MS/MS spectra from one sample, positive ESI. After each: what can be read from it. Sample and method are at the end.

{"spectrum_id": "F1", "parent_mz": 300.1923, "charge_state": "1+", "peak_mz": [69.0703,70.0655,72.0811,84.0445,84.0809,86.0966,110.0716,116.0708,120.0809,129.0661,129.1026,130.0655,131.0689,136.0761,141.1026,155.0453,157.1336,169.0762,169.0975,170.0602,171.0632,185.1287,185.1653,186.1034,187.0870,197.0716,197.1290,198.1327,199.1811,214.0979,225.1239,239.0816,242.0923,261.1238,284.1031,285.1066], "height": [456,6069,1290,1243,1455,7407,610,4941,366,1176,1019,10000,515,318,1042,355,1818,501,1278,3721,245,510,299,293,533,325,3411,403,436,464,636,569,780,302,6870,667], "ion": ["C5H9+","C4H8N+","C4H10N+","C4H6NO+","C5H10N+","C5H12N+","C5H8N3+","C5H10NO2+","","C5H9N2O2+","C6H13N2O+","C9H8N+","","","C7H13N2O+","","C8H17N2O+","C11H9N2+","C8H13N2O2+","","","C9H17N2O2+","","","C11H11N2O+","","C10H17N2O2+","","C11H23N2O+","","C11H17N2O3+ (C3H9NO lost)","","","","",""]}
Call: C14H26N3O4+; most likely C14H25N3O4 as [M+H]+. No structure assigned. (p = 0.97). Elutes at 107 s.
Structure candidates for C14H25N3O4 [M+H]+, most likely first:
  Ala-Ile-Pro, CCC(C)C(NC(=O)C(C)N)C(=O)N1CCCC1C(=O)O, p=0.10
  Leu-Ala-Pro, CC(C)CC(N)C(=O)NC(C)C(=O)N1CCCC1C(=O)O, p=0.04
  none of these, p=0.86

{"spectrum_id": "F2", "parent_mz": 357.2138, "charge_state": "1+", "peak_mz": [70.0655,72.0811,84.0446,84.0809,86.0966,102.0551,110.0715,115.0869,116.0708,120.0810,129.1025,130.0501,132.1023,136.0762,141.1026,143.1183,148.0606,155.0820,156.0768,157.1336,169.0974,171.1128,175.1076,183.1497,189.1240,197.1291,198.1243,199.1082,211.1080,226.1187,227.1027,227.1222,242.1499,243.1341,260.1609,357.2127], "height": [10000,2070,776,1909,4661,887,845,1331,726,302,3479,379,550,443,1879,493,745,667,306,267,583,349,311,359,333,450,386,526,1986,1327,627,329,767,672,268,806], "ion": ["C4H8N+","C4H10N+","C4H6NO+","C5H10N+","C5H12N+","C4H8NO2+","C5H8N3+","C5H11N2O+","C5H10NO2+","","C6H13N2O+","","C6H14NO2+","C8H10NO+","C7H13N2O+","C7H15N2O+","C5H10NO4+","C7H11N2O2+","","","C8H13N2O2+","","","","","C10H17N2O2+","","C9H15N2O3+","C10H15N2O3+","C10H16N3O3+","C10H15N2O4+","","C11H20N3O3+","C11H19N2O4+","","C16H29N4O5+ precursor"]}
Call: C16H29N4O5+; most likely C16H28N4O5 as [M+H]+. No structure assigned. (p = 0.94). Elutes at 108 s.
Structure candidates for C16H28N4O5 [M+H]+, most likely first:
  CCC(C)C(NC(=O)CNC(=O)C(C)NC(=O)C1CCCN1)C(=O)O (in silico), p=0.06
  Pro-Gln-Ile, CCC(C)C(NC(=O)C(CCC(N)=O)NC(=O)C1CCCN1)C(=O)O, p=0.05
  none of these, p=0.89

{"spectrum_id": "F3", "parent_mz": 375.2243, "charge_state": "1+", "peak_mz": [55.0548,56.0500,60.0449,70.0655,72.0811,74.0604,84.0446,84.0809,85.0284,86.0965,87.0555,87.0999,91.8891,101.1073,102.0552,104.0529,110.0715,116.0708,120.0811,129.1025,130.1061,132.1022,136.0760,143.1184,157.0973,159.1129,169.0972,173.1288,175.1080,187.1081,189.1236,201.1237,219.1342,282.1812,300.1104,360.1605], "height": [442,392,502,2421,5273,674,638,2632,321,10000,472,571,351,362,638,487,992,492,515,4714,1165,712,837,618,428,786,442,2272,534,361,1664,1499,639,322,318,321], "ion": ["C4H7+","","C2H6NO+","C4H8N+","C4H10N+","C3H8NO+","C4H6NO+","C5H10N+","","C5H12N+","C3H7N2O+","","","","C4H8NO2+","","C5H8N3+","C5H10NO2+","C8H10N+","C6H13N2O+","","C6H14NO2+","C8H10NO+","C7H15N2O+","C7H13N2O2+","C7H15N2O2+","C8H13N2O2+","C8H17N2O2+","C7H15N2O3+","","C8H17N2O3+","C9H17N2O3+","C9H19N2O4+","","",""]}
Call: C16H31N4O6+; most likely C16H30N4O6 as [M+H]+. No structure assigned. (p = 0.97). Elutes at 109 s.

{"spectrum_id": "F4", "parent_mz": 416.2507, "charge_state": "1+", "peak_mz": [60.0448,69.0702,70.0654,72.0810,73.0844,84.0445,84.0809,86.0965,87.0999,102.0550,110.0714,120.0810,129.1025,130.1060,136.0761,143.1181,157.0972,157.1336,166.0863,171.1129,175.1079,183.1133,185.1289,186.1323,199.1807,200.1400,228.1345,229.1545,232.1290,242.1499,243.1533,247.1289,253.1187,303.1669,313.2235,341.2185], "height": [225,237,1589,4402,260,435,895,10000,460,390,292,442,5923,296,319,768,2014,2578,786,916,704,247,2544,256,463,284,517,522,638,2351,252,753,229,283,1432,674], "ion": ["","","C4H8N+","C4H10N+","","C4H6NO+","C5H10N+","C5H12N+","","","","C8H10N+","C6H13N2O+","","","C7H15N2O+","C7H13N2O2+","C8H17N2O+","C9H12NO2+","C8H15N2O2+","C7H15N2O3+","","C9H17N2O2+","","C11H23N2O+","","C10H18N3O3+","C11H21N2O3+","C9H18N3O4+","C11H20N3O3+","","C10H19N2O5+","","","C15H29N4O3+","C16H29N4O4+ (C2H5NO2 lost)"]}
Call: C18H34N5O6+; most likely C18H33N5O6 as [M+H]+. No structure assigned. Class: Polypeptides. (p = 1.00). Elutes at 110 s.
Structure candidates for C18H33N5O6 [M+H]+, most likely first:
  CCC(C)C(N)C(=O)NC(C)C(=O)NCC(=O)NC(C(=O)NCC(=O)O)C(C)C (in silico), p=0.09
  CC(C)CC(N)C(=O)NC(C)C(=O)NCC(=O)NC(C(=O)NCC(=O)O)C(C)C (in silico), p=0.03
  none of these, p=0.88

{"spectrum_id": "F5", "parent_mz": 310.1740, "charge_state": "1+", "peak_mz": [55.0547,56.0499,60.0449,69.0338,69.0702,70.0654,71.0688,72.0810,74.0603,84.0444,84.0809,85.0284,85.0841,86.0965,87.0552,87.0997,98.0212,101.0709,104.0527,110.0714,112.0869,115.0866,116.0707,120.0809,127.0865,128.0708,129.1024,130.0498,130.1059,136.0759,154.0837,166.0862,197.0901,198.0934,211.1055,310.1735], "height": [439,922,491,413,696,7231,416,4392,638,1208,5352,869,408,8462,349,573,356,417,592,1838,969,751,500,2542,417,333,3623,357,335,1022,707,631,7388,941,920,10000], "ion": ["C4H7+","C3H6N+","C2H6NO+","C4H5O+","C5H9+","C4H8N+","","C4H10N+","C3H8NO+","C4H6NO+","C5H10N+","C4H5O2+","","C5H12N+","C3H7N2O+","","C2H5NNaO2+","C4H9N2O+","","C5H8N3+","C5H10N3+","C5H11N2O+","C5H10NO2+","C8H10N+","C6H11N2O+","","C6H13N2O+","C5H8NO3+","","C8H10NO+","C6H13NNaO2+","C9H12NO2+","C7H14N2NaO3+","","C8H16N2NaO3+ (C5H9NO lost)","C13H25N3NaO4+ precursor"]}
Call: C13H25N3NaO4+; most likely C13H25N3O4 as [M+Na]+. No structure assigned. (p = 0.93). Elutes at 118 s.

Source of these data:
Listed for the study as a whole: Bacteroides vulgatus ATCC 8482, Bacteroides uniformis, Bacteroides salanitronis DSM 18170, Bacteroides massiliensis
Acquired on: Q Exactive
Preparation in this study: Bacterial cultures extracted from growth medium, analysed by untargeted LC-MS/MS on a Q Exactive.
Time: 0 h
Treatment: no bile acids (control)
Strain: G000010185 | Finegoldia magna AO29
Material: bacterial culture
Data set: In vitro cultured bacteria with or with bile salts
Keywords: Bile acids, Mono-culture
Accession: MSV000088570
